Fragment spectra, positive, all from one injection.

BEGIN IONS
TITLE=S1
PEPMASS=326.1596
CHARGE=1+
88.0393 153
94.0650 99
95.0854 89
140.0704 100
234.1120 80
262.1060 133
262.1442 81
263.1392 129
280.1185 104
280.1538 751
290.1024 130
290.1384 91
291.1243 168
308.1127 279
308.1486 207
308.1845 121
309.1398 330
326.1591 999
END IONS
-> Ion C16H24NO6+, likely [M+H]+ of C16H23NO6; structure open. (p = 0.96). RT 205 s.
Annotated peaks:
- 326.1591 precursor
- 308.1486 C16H22NO5+ (loss of H2O)
- 290.1384 C16H20NO4+ (loss of 2 H2O)
- 280.1538 C15H22NO4+ (loss of CH2O2)
- 262.1442 C15H20NO3+ (loss of CH2O2 + H2O)
- 262.1060 C14H16NO4+ (loss of C2H8O2)
- 234.1120 C13H16NO3+ (loss of C3H8O3)
- 140.0704 C7H10NO2+
- 95.0854 C7H11+
- 94.0650 C6H8N+
- 88.0393 C3H6NO2+

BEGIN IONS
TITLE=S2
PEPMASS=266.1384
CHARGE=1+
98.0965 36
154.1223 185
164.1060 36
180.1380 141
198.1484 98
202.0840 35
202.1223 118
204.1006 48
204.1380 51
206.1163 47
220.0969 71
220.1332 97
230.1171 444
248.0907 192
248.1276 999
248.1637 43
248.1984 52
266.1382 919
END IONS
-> The ion is C14H20NO4+. (p = 1.00). RT 210 s.
Annotated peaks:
- 266.1382 precursor
- 248.1276 C14H18NO3+ (loss of H2O)
- 230.1171 C14H16NO2+ (loss of 2 H2O)
- 220.1332 C13H18NO2+ (loss of CH2O2)
- 220.0969 C12H14NO3+ (loss of C2H6O)
- 206.1163 C12H16NO2+ (loss of C2H4O2)
- 204.1380 C13H18NO+ (loss of CH2O3)
- 204.1006 C12H14NO2+ (loss of C2H6O2)
- 202.1223 C13H16NO+ (loss of CH2O2 + H2O)
- 180.1380 C11H18NO+ (loss of C3H2O3)
- 154.1223 C9H16NO+

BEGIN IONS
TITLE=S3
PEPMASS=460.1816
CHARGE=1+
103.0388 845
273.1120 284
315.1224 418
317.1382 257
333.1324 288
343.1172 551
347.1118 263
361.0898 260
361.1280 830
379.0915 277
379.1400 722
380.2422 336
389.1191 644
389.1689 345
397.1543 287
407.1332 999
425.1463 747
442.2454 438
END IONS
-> The ion is C20H30NO11+. (p = 0.98). RT 211 s.
Annotated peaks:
- 407.1332 C20H23O9+ (loss of 2 H2O + NH3)
- 361.1280 C19H21O7+ (loss of CH9NO4)
- 347.1118 C18H19O7+
- 343.1172 C19H19O6+
- 333.1324 C18H21O6+
- 317.1382 C18H21O5+
- 315.1224 C18H19O5+
- 103.0388 C4H7O3+

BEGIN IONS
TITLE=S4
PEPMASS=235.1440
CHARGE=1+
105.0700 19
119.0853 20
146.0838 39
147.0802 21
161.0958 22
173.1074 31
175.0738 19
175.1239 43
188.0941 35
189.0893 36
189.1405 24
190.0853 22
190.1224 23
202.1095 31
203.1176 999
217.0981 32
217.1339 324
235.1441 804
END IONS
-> Ion C13H19N2O2+, likely [M+H]+ of C13H18N2O2; structure open. (p = 0.71). RT 211 s.
Annotated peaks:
- 235.1441 precursor
- 217.1339 C13H17N2O+ (loss of H2O)
- 203.1176 C12H15N2O+ (loss of CH4O)

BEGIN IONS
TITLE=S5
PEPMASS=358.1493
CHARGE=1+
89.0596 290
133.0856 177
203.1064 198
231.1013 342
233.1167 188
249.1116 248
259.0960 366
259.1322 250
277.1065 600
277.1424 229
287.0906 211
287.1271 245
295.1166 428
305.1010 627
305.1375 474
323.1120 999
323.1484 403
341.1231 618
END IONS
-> The ion is C16H24NO8+. (p = 1.00). RT 212 s.
Annotated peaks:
- 341.1231 C16H21O8+ (loss of NH3)
- 323.1120 C16H19O7+ (loss of H2O + NH3)
- 305.1010 C16H17O6+ (loss of 2 H2O + NH3)
- 295.1166 C15H19O6+ (loss of CH5NO2)
- 287.0906 C16H15O5+ (loss of H9NO3)
- 277.1065 C15H17O5+ (loss of CH7NO3)
- 259.0960 C15H15O4+ (loss of CH9NO4)
- 249.1116 C14H17O4+
- 233.1167 C14H17O3+
- 231.1013 C14H15O3+
- 203.1064 C13H15O2+
- 89.0596 C4H9O2+

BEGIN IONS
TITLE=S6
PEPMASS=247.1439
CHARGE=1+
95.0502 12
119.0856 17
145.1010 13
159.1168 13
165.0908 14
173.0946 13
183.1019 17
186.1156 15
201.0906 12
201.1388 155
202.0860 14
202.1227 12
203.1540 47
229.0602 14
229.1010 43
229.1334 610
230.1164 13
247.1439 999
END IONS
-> The ion is C14H19N2O2+. (p = 1.00). RT 216 s.
Annotated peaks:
- 247.1439 precursor
- 229.1334 C14H17N2O+ (loss of H2O)
- 203.1540 C13H19N2+ (loss of CO2)
- 201.1388 C13H17N2+ (loss of CH2O2)

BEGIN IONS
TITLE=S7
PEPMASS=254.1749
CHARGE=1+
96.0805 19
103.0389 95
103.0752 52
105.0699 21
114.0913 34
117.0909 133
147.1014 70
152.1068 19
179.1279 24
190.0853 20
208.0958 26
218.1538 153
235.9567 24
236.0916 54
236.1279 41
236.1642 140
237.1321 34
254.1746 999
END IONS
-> Ion C14H24NO3+, likely [M+H]+ of C14H23NO3; structure open. (p = 0.80). RT 217 s.
Annotated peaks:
- 254.1746 precursor
- 236.1642 C14H22NO2+ (loss of H2O)
- 218.1538 C14H20NO+ (loss of 2 H2O)
- 152.1068 C9H14NO+
- 147.1014 C7H15O3+
- 117.0909 C6H13O2+
- 114.0913 C6H12NO+
- 105.0699 C8H9+
- 103.0752 C5H11O2+
- 103.0389 C4H7O3+
- 96.0805 C6H10N+
Structure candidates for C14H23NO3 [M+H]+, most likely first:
- 18% Laricinin A, CC(C)CC1NC(=O)C(C2C=CCC(C)O2)C1O
- 82% none of these

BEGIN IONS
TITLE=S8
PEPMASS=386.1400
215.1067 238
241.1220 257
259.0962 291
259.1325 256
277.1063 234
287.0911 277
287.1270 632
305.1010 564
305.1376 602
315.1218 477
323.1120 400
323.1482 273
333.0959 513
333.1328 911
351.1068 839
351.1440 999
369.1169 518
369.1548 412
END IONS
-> Unassigned. RT 219 s.

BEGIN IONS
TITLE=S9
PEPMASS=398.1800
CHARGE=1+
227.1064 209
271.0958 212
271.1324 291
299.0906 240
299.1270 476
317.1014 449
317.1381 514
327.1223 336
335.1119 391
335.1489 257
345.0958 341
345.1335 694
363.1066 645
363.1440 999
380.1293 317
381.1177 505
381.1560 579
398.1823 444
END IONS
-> Ion C19H28NO8+, likely [M+NH4]+ of C19H24O8; structure open. (p = 0.98). RT 219 s.
Annotated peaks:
- 398.1823 precursor
- 363.1440 C19H23O7+ (loss of H2O + NH3)
- 345.1335 C19H21O6+ (loss of 2 H2O + NH3)
- 335.1489 C18H23O6+ (loss of CH5NO2)
- 335.1119 C17H19O7+ (loss of C2H9NO)
- 327.1223 C19H19O5+ (loss of H9NO3)
- 317.1381 C18H21O5+ (loss of CH7NO3)
- 317.1014 C17H17O6+ (loss of C2H11NO2)
- 299.1270 C18H19O4+ (loss of CH9NO4)
- 299.0906 C17H15O5+ (loss of C2H13NO3)
- 271.1324 C17H19O3+
- 271.0958 C16H15O4+

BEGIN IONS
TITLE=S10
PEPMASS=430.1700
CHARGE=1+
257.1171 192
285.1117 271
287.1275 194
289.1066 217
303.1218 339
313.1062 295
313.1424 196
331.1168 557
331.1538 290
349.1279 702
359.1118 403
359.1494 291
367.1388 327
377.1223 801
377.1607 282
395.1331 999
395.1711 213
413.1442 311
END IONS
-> Ion C19H28NO10+, likely [M+NH4]+ of C19H24O10; structure open. (p = 0.98). RT 220 s.
Annotated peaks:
- 413.1442 C19H25O10+ (loss of NH3)
- 395.1331 C19H23O9+ (loss of H2O + NH3)
- 377.1223 C19H21O8+ (loss of 2 H2O + NH3)
- 367.1388 C18H23O8+ (loss of CH5NO2)
- 359.1118 C19H19O7+ (loss of H9NO3)
- 349.1279 C18H21O7+ (loss of CH7NO3)
- 331.1168 C18H19O6+ (loss of CH9NO4)
- 313.1062 C18H17O5+
- 303.1218 C17H19O5+
- 289.1066 C16H17O5+
- 287.1275 C17H19O4+
- 285.1117 C17H17O4+
- 257.1171 C16H17O3+

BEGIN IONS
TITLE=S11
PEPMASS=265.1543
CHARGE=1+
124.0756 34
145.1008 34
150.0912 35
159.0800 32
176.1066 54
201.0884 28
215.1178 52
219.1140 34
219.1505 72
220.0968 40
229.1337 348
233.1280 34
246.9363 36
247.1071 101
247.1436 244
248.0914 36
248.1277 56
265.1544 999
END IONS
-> The ion is C14H21N2O3+. (p = 0.99). RT 221 s.
Annotated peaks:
- 265.1544 precursor
- 248.1277 C14H18NO3+ (loss of NH3)
- 247.1436 C14H19N2O2+ (loss of H2O)
- 233.1280 C13H17N2O2+ (loss of CH4O)
- 229.1337 C14H17N2O+ (loss of 2 H2O)
- 220.0968 C12H14NO3+ (loss of C2H7N)
- 215.1178 C13H15N2O+ (loss of CH6O2)
- 176.1066 C11H14NO+ (loss of C3H7NO2)
- 159.0800 C11H11O+
- 150.0912 C9H12NO+
- 124.0756 C7H10NO+

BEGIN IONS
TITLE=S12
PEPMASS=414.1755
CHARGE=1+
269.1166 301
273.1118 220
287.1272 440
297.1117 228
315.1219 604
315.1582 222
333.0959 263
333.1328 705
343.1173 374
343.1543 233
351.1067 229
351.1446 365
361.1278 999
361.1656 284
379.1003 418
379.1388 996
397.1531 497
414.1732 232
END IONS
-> Ion C19H28NO9+, likely [M+NH4]+ of C19H24O9; structure open. (p = 0.98). RT 222 s.
Annotated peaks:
- 414.1732 precursor
- 379.1388 C19H23O8+ (loss of H2O + NH3)
- 361.1278 C19H21O7+ (loss of 2 H2O + NH3)
- 351.1067 C17H19O8+ (loss of C2H9NO)
- 343.1173 C19H19O6+ (loss of H9NO3)
- 333.1328 C18H21O6+ (loss of CH7NO3)
- 333.0959 C17H17O7+ (loss of C2H11NO2)
- 315.1219 C18H19O5+ (loss of CH9NO4)
- 297.1117 C18H17O4+
- 287.1272 C17H19O4+
- 273.1118 C16H17O4+
- 269.1166 C17H17O3+
